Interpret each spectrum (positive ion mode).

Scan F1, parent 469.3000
143.106	999	C8H15O2+
89.059	57	C4H9O2+
133.085	34
Composition C22H45O10+; not identified further. Class: Fatty Acyls. Observed at 6.9 min.

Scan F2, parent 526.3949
227.200	999	C14H27O2+
488.384	206
497.197	50
133.086	49	C6H13O3+
330.093	47
232.927	42
481.846	42
164.867	40
457.203	39
186.126	39
Composition C26H56NO9+; not identified further. Another ion of the same compound would help confirm this. Observed at 9.8 min.

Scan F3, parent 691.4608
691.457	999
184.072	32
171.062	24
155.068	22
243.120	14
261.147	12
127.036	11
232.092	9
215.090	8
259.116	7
Not annotated. Observed at 10.3 min.

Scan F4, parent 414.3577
104.070	999	C4H10NO2+
97.101	194	C7H13+
111.116	137	C8H15+
83.085	133	C6H11+
293.283	121	C20H37O+
102.055	121	C4H8NO2+
275.273	71
69.069	61	C5H9+
396.346	58	C24H46NO3+ loss of H2O
71.085	53	C5H11+
Composition C24H48NO4+; not identified further. Observed at 10.6 min.

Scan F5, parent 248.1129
216.086	999	C9H14NO5+ loss of CH4O
174.076	424	C7H12NO4+ loss of C3H6O2
157.049	271	C7H9O4+ loss of C3H9NO2
175.060	205	C7H11O5+ loss of C3H7NO
189.075	191	C8H13O5+ loss of C2H5NO
206.102	190	C8H16NO5+ loss of C2H2O
142.049	126	C6H8NO3+
156.065	92	C7H10NO3+ loss of C3H8O3
129.054	91	C6H9O3+
132.065	84	C5H10NO3+
C10H18NO6+; most likely C10H17NO6 as [M+H]+. No structure assigned. Class: Carboxylic acids and derivatives. Observed at 1.6 min.

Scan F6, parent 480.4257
89.059	999
133.085	857
239.148	215	C10H23O6+
71.085	202	C5H11+
85.101	195	C6H13+
177.112	153
151.096	103	C6H15O4+
107.070	92	C4H11O3+
57.069	78	C4H9+
130.086	72
C26H58NO6+; most likely C26H54O6 as [M+NH4]+. No structure assigned. Observed at 11.1 min.
Possible structures for C26H54O6 [M+NH4]+ (probability): 2-[2-[2-[2-(2-hexadecoxyethoxy)ethoxy]ethoxy]ethoxy]ethanol, CCCCCCCCCCCCCCCCOCCOCCOCCOCCOCCO, p=48% | not listed, p=52%

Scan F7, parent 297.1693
117.054	999	C5H9O3+
195.137	909	C12H19O2+
167.070	393	C9H11O3+
297.172	341	C16H25O5+ (precursor)
223.132	137	C13H19O3+ loss of C3H6O2
241.105	116
237.002	81
177.127	68	C12H17O+
139.075	63	C8H11O2+
269.114	60
Ion formula probably C16H25O5+. Observed at 5.1 min.

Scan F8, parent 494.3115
476.299	999	C27H42NO6+ loss of H2O
494.308	760	C27H44NO7+ (precursor)
116.070	195	C5H10NO2+
248.164	128	C15H22NO2+
156.101	83	C8H14NO2+
444.272	43	C26H38NO5+ loss of CH6O2
142.086	36
Composition C27H44NO7+; not identified further. Observed at 7.8 min.

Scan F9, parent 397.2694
397.269	999	C21H37N2O5+ (precursor)
379.258	333	C21H35N2O4+ loss of H2O
380.260	23
361.249	11
Composition C21H37N2O5+; not identified further. Observed at 5.0 min.

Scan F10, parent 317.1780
317.177	999	C16H29O4S+ (precursor)
173.132	47	C13H17+
123.116	45	C9H15+
229.089	38	C11H17O3S+ loss of C5H12O
181.085	36	C10H13O3+
163.075	35	C10H11O2+
95.085	28	C7H11+
121.064	22	C8H9O+
233.153	22	C15H21O2+ loss of CH8O2S
93.069	21	C7H9+
Ion formula probably C16H29O4S+. Another ion of the same compound would help confirm this. Observed at 3.8 min.

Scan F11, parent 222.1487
222.148	999	C13H20NO2+ (precursor)
150.091	178	C9H12NO+ loss of C4H8O
204.138	62	C13H18NO+ loss of H2O
108.080	52	C7H10N+
194.153	42	C12H20NO+ loss of CO
179.106	27	C11H15O2+ loss of C2H5N
204.101	24
122.096	21	C8H12N+
205.122	20	C13H17O2+ loss of NH3
208.060	14
Composition C13H20NO2+; not identified further. Observed at 3.1 min.

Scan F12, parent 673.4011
215.127	999	C11H19O4+
259.153	179	C13H23O5+
133.085	133	C6H13O3+
89.059	122	C4H9O2+
303.180	97
182.153	58
156.101	46
197.117	45	C11H17O3+
241.142	37
214.024	34
Composition C31H61O15+; not identified further. Observed at 6.2 min.

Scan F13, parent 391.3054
117.054	999	C5H9O3+
89.059	315
71.085	191	C5H11+
85.101	177	C6H13+
149.023	159
133.085	145
57.070	89	C4H9+
383.999	87
59.049	72	C3H7O+
87.044	65	C4H7O2+
C21H43O6+; most likely C21H42O6 as [M+H]+. No structure assigned. Observed at 10.6 min.
Possible structures for C21H42O6 [M+H]+ (probability): methyl 2-[2-[2-(2-dodecoxyethoxy)ethoxy]ethoxy]acetate, CCCCCCCCCCCCOCCOCCOCCOCC(=O)OC, p=30% | 2-[2-[2-(2-dodecoxyethoxy)ethoxy]ethoxy]ethyl formate, CCCCCCCCCCCCOCCOCCOCCOCCOC=O, p=3% | not listed, p=67%

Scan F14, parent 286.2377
254.211	999	C15H28NO2+ loss of CH4O
191.179	121	C14H23+ loss of C2H9NO3
209.189	107	C14H25O+ loss of C2H7NO2
208.206	104	C14H26N+ loss of C2H6O3
226.216	75	C14H28NO+ loss of C2H4O2
95.085	42	C7H11+
135.116	41	C10H15+
201.163	40	C15H21+ loss of CH11NO3
236.200	39
109.101	36
C16H32NO3+; most likely C16H31NO3 as [M+H]+. No structure assigned. Observed at 8.9 min.

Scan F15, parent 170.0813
170.082	999	C8H12NO3+ (precursor)
138.054	250	C7H8NO2+ loss of CH4O
128.070	159	C6H10NO2+ loss of C2H2O
152.070	123	C8H10NO2+ loss of H2O
110.060	120	C6H8NO+ loss of C2H4O2
156.065	100	C7H10NO3+ loss of CH2
138.091	68
111.044	64	C6H7O2+ loss of C2H5NO
146.961	50
146.974	49
Composition C8H12NO3+; not identified further. Observed at 1.4 min.

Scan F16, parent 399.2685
399.267	999	C29H35O+ (precursor)
221.096	199	C16H13O+
69.069	128	C5H9+
315.174	124	C23H23O+ loss of C6H12
261.127	121	C19H17O+
301.158	100	C22H21O+ loss of C7H14
273.127	95	C20H17O+
275.142	50	C20H19O+
273.163	42	C21H21+
288.149	42	C21H20O+•
The ion is best explained as C29H35O+. Observed at 11.3 min.

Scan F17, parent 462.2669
462.267	999	C26H40NO4S+ (precursor)
337.251	964	C24H33O+
319.241	375	C24H31+
126.022	248	C2H8NO3S+
208.063	213	C7H14NO4S+
227.143	185	C16H19O+
364.236	140
209.132	130	C16H17+
227.178	118	C17H23+
213.163	94	C16H21+
Ion formula probably C26H40NO4S+. Observed at 6.2 min.

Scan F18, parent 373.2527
373.251	999	C27H33O+ (precursor)
357.220	82	C26H29O+ loss of CH4
289.158	47	C21H21O+ loss of C6H12
123.080	44	C8H11O+
261.127	38	C19H17O+
179.085	36	C14H11+
281.189	35	C20H25O+ loss of C7H8
221.095	33	C16H13O+
179.142	33	C12H19O+
358.228	31	C26H30O+•
Ion formula probably C27H33O+. May be an in-source fragment. Observed at 11.1 min.

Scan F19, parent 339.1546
339.155	999	C16H23N2O6+ (precursor)
321.143	236	C16H21N2O5+ loss of H2O
307.129	138
321.108	72
303.133	37	C16H19N2O4+ loss of 2 H2O
293.113	31	C14H17N2O5+ loss of C2H6O
279.133	27	C14H19N2O4+ loss of C2H4O2
307.093	26
322.128	26	C16H20NO6+ loss of NH3
289.117	25	C15H17N2O4+ loss of CH6O2
Composition C16H23N2O6+; not identified further. Another ion of the same compound would help confirm this. Observed at 2.7 min.

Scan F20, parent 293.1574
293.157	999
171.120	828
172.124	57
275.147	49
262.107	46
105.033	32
No confident match or formula. Observed at 3.4 min.

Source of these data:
Source given for the study: environmental samples
Mass spectrometer: LTQ Orbitrap Elite
Sample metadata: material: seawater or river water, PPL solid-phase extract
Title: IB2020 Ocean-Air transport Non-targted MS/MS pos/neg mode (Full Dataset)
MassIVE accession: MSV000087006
